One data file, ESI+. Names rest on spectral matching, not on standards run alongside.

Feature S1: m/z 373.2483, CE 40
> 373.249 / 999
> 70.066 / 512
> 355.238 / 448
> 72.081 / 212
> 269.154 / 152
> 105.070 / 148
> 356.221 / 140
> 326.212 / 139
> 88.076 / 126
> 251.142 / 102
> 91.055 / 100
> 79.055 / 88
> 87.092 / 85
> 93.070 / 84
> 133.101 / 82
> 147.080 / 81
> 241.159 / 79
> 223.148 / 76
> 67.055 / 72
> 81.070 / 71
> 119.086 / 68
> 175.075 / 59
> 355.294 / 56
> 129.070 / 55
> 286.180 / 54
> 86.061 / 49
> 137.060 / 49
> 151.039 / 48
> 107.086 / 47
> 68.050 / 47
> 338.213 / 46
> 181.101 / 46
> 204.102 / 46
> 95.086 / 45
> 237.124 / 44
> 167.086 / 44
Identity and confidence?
Fragments: 355.238 C22H31N2O2+, 269.154 C18H21O2+, 72.081 C4H10N+, 70.066 C4H8N+. Tentative composition C22H33N2O3+. Observed at 5.7 min.

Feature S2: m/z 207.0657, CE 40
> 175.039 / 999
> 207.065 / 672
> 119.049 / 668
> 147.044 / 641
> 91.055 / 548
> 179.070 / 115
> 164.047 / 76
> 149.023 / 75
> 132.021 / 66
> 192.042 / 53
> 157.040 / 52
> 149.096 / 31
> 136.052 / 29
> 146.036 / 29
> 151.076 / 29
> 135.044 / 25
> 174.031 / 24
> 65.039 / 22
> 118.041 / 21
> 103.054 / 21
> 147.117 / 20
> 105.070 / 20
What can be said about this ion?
Assigned ions: 175.039 C10H7O3+, 147.044 C9H7O2+, 119.049 C8H7O+, 91.055 C7H7+. Ion formula C11H11O4+; adduct and structure open. Likely class: Cinnamic acids and derivatives. Observed at 5.8 min.

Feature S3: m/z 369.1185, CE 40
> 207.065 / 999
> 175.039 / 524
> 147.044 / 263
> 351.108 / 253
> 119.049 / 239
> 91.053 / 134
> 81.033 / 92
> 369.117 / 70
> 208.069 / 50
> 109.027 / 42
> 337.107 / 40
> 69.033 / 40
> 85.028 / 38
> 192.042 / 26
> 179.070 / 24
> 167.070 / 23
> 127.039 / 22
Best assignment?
Peaks explained: 351.108 C17H19O8+, 207.065 C11H11O4+, 175.039 C10H7O3+, 147.044 C9H7O2+, 119.049 C8H7O+. Ion formula C17H21O9+; adduct and structure open. Likely class: Cinnamic acids and derivatives. Observed at 5.7 min.

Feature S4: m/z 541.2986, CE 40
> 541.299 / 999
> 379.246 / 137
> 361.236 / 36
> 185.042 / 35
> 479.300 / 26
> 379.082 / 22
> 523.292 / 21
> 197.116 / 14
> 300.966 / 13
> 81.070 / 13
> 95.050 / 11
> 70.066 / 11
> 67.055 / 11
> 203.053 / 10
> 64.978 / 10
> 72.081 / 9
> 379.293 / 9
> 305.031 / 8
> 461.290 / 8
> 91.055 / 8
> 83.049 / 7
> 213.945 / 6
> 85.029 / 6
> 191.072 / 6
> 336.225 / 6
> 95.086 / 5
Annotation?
Assigned ions: 379.246 C20H36NaO5+, 361.236 C20H34NaO4+, 185.042 C6H10NaO5+. Ion C26H46NaO10+, likely [M+Na]+ of C26H46O10; structure open. Observed at 5.8 min.

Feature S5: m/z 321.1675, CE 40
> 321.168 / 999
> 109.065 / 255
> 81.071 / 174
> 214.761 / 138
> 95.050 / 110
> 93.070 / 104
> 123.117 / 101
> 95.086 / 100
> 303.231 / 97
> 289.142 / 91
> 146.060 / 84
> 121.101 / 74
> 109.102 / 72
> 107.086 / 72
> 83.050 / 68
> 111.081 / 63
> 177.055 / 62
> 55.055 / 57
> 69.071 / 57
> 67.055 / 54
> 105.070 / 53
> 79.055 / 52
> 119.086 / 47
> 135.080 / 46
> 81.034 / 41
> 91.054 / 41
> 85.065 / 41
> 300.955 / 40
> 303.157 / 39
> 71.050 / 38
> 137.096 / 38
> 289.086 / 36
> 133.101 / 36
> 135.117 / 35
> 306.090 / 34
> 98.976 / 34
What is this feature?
Fragments: 109.065 C7H9O+, 95.050 C6H7O+, 93.070 C7H9+, 81.071 C6H9+. Ion C16H26NaO5+, likely [M+Na]+ of C16H26O5; structure open. Observed at 5.7 min.

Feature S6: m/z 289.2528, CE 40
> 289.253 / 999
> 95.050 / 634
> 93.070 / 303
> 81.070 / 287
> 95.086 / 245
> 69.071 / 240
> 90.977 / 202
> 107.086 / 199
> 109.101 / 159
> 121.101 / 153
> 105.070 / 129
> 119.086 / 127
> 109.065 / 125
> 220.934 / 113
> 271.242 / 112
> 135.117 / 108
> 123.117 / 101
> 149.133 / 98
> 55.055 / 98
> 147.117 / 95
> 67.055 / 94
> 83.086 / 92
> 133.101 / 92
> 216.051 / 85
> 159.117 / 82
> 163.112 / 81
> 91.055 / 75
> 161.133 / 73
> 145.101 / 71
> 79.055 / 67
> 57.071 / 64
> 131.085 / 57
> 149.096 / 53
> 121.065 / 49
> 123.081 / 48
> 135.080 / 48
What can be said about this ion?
Fragments: 95.050 C6H7O+, 93.070 C7H9+, 81.070 C6H9+. Ion formula C20H33O+; adduct and structure open. Likely class: Prenol lipids. Observed at 6.0 min.

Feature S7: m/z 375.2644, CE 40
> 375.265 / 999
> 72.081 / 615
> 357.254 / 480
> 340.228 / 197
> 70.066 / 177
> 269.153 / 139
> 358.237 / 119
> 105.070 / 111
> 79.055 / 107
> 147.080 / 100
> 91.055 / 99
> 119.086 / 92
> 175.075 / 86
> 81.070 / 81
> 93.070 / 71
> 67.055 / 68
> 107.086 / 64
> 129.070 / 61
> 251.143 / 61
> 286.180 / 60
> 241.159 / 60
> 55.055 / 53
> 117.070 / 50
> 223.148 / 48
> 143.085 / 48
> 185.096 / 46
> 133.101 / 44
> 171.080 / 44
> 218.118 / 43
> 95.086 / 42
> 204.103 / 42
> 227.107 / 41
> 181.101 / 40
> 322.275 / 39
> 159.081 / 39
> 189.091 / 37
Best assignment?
Fragments: 357.254 C22H33N2O2+, 340.228 C22H30NO2+, 72.081 C4H10N+. Ion formula C22H35N2O3+; adduct and structure open. Observed at 5.7 min.

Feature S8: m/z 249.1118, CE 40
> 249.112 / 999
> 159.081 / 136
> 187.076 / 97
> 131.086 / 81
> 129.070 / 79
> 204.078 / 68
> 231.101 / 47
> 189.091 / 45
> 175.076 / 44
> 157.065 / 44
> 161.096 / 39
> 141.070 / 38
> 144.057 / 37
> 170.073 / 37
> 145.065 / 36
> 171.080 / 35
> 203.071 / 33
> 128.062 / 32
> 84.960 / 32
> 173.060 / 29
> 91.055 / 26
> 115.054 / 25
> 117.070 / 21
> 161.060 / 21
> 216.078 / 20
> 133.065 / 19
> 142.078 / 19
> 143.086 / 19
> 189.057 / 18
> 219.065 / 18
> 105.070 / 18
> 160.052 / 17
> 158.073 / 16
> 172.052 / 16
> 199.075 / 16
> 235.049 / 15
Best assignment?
Assigned ions: 187.076 C12H11O2+, 159.081 C11H11O+, 131.086 C10H11+, 129.070 C10H9+. Ion formula C14H17O4+; adduct and structure open. Observed at 5.7 min.

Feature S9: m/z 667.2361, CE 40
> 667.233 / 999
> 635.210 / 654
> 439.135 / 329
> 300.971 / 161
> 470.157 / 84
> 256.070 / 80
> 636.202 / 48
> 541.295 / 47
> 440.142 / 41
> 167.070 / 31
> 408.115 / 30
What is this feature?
Unassigned. Observed at 5.9 min.

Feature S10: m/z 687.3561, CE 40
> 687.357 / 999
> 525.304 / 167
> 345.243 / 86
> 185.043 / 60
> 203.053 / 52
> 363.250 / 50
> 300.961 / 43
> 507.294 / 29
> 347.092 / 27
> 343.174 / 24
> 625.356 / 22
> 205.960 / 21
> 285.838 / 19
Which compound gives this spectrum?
Assigned ions: 525.304 C26H46NaO9+, 345.243 C22H33O3+. Ion C32H56NaO14+, likely [M+Na]+ of C32H56O14; structure open. Observed at 5.9 min.

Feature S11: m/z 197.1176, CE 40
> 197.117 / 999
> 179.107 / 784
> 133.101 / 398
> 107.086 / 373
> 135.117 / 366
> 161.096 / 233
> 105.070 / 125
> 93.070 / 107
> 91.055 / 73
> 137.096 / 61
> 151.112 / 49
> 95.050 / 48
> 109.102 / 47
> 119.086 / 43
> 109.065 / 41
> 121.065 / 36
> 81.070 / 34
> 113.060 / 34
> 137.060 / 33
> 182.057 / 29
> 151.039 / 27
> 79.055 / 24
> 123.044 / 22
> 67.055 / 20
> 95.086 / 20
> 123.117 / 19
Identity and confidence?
Neutral losses: H2O (water) to 179.107. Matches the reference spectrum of Loliolide. Formula C11H16O3, ion [M+H]+, structure CC1(C)CC(O)CC2(C)OC(=O)C=C12. Class: Benzofurans. Observed at 5.7 min.

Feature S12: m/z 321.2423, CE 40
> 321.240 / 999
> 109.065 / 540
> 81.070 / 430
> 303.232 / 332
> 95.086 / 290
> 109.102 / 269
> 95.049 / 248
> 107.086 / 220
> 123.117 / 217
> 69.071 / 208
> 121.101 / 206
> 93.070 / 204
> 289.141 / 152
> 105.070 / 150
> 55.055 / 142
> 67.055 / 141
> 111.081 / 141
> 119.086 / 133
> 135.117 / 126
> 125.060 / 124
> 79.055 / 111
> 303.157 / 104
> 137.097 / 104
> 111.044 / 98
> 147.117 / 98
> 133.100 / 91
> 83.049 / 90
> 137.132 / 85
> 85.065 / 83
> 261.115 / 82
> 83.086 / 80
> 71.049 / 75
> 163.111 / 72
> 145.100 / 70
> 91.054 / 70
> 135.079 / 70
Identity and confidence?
Peaks explained: 303.232 C20H31O2+, 109.065 C7H9O+, 95.086 C7H11+, 81.070 C6H9+. Ion C20H33O3+, likely [M+H]+ of C20H32O3; structure open. Observed at 6.0 min.

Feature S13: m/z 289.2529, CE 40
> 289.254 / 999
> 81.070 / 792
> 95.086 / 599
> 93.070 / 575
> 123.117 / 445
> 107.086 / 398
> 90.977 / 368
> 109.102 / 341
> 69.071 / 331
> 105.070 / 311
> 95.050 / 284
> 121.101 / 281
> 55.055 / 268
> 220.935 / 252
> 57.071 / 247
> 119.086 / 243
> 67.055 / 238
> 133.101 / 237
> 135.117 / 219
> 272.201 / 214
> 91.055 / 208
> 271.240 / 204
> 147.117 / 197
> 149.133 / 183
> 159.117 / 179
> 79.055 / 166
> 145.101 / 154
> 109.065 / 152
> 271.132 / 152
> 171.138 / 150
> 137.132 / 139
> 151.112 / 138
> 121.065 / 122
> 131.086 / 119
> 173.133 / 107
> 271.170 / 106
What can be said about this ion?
Main product ions: 95.086 C7H11+, 81.070 C6H9+. Ion formula C20H33O+; adduct and structure open. Likely class: Prenol lipids. Observed at 5.8 min.

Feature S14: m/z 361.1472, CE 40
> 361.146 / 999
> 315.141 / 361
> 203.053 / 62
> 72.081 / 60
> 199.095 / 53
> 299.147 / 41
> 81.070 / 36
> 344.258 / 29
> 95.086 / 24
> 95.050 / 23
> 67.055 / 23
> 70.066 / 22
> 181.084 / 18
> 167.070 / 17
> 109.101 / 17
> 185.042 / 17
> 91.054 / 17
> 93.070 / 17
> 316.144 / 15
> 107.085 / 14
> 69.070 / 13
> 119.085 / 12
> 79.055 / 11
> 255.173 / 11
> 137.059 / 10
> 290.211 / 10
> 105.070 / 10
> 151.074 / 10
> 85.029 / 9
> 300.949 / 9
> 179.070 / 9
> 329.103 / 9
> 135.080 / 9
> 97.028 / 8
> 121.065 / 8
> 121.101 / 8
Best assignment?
Fragments: 315.141 C13H24NaO7+, 203.053 C6H12NaO6+. Ion C14H26NaO9+, likely [M+Na]+ of C14H26O9; structure open. Observed at 5.7 min.

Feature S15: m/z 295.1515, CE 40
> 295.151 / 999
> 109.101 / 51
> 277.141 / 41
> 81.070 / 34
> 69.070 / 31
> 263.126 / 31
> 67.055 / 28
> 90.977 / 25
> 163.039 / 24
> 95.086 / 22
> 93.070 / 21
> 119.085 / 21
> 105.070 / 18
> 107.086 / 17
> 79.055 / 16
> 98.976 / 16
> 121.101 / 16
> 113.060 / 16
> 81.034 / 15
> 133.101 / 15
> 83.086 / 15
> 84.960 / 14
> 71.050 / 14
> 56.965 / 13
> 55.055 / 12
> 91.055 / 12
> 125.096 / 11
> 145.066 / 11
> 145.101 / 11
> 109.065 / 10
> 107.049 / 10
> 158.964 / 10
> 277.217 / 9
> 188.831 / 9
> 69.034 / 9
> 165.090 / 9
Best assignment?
Ion formula C14H24NaO5+; adduct and structure open. This ion alone may not settle the call. Observed at 6.0 min.

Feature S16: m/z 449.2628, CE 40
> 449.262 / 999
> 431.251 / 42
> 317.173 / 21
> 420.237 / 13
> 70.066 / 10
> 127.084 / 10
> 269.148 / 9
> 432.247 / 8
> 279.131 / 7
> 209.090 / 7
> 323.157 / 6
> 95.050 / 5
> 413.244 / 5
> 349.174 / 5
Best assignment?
Ion formula C22H38N2NaO6+; adduct and structure open. This ion alone may not settle the call. Observed at 5.7 min.

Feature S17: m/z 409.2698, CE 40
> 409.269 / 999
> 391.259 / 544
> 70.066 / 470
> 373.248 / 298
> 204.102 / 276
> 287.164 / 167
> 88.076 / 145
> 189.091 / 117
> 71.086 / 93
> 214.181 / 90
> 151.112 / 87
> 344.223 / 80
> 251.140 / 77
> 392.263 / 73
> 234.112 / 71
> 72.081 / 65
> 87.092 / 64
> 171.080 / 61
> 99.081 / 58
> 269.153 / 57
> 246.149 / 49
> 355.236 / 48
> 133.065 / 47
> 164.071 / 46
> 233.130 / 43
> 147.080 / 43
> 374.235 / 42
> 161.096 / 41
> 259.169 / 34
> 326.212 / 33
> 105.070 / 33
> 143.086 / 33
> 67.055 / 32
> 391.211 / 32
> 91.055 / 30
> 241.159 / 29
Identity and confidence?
Main product ions: 391.259 C22H35N2O4+, 373.248 C22H33N2O3+, 70.066 C4H8N+. Tentative composition C22H37N2O5+. Observed at 5.9 min.

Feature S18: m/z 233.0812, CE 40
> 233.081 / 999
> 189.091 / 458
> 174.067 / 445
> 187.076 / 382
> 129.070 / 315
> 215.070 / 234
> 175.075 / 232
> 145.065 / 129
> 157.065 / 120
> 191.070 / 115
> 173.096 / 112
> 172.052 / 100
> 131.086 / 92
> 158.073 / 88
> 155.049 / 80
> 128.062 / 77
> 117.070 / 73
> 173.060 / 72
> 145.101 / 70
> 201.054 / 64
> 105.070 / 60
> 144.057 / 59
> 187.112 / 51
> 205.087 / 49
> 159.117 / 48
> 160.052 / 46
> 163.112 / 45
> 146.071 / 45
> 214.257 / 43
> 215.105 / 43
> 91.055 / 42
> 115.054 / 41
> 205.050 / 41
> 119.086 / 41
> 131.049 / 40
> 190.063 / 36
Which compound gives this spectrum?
Assigned ions: 189.091 C12H13O2+, 187.076 C12H11O2+. Ion formula C13H13O4+; adduct and structure open. Observed at 5.7 min.

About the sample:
Source: Triticum aestivum
Instrument: Thermo Q Exactive HF-X Orbitrap
Strain: Zhoumai 22
Material: grain
Extract: 80% methanol
Method: positive polarity, C18
Run details: cultivar: ZM22; chromatography: Reversed phase; Thermo Hypersil GOLD C18 (100 x 2.1mm, 1.9um)
Data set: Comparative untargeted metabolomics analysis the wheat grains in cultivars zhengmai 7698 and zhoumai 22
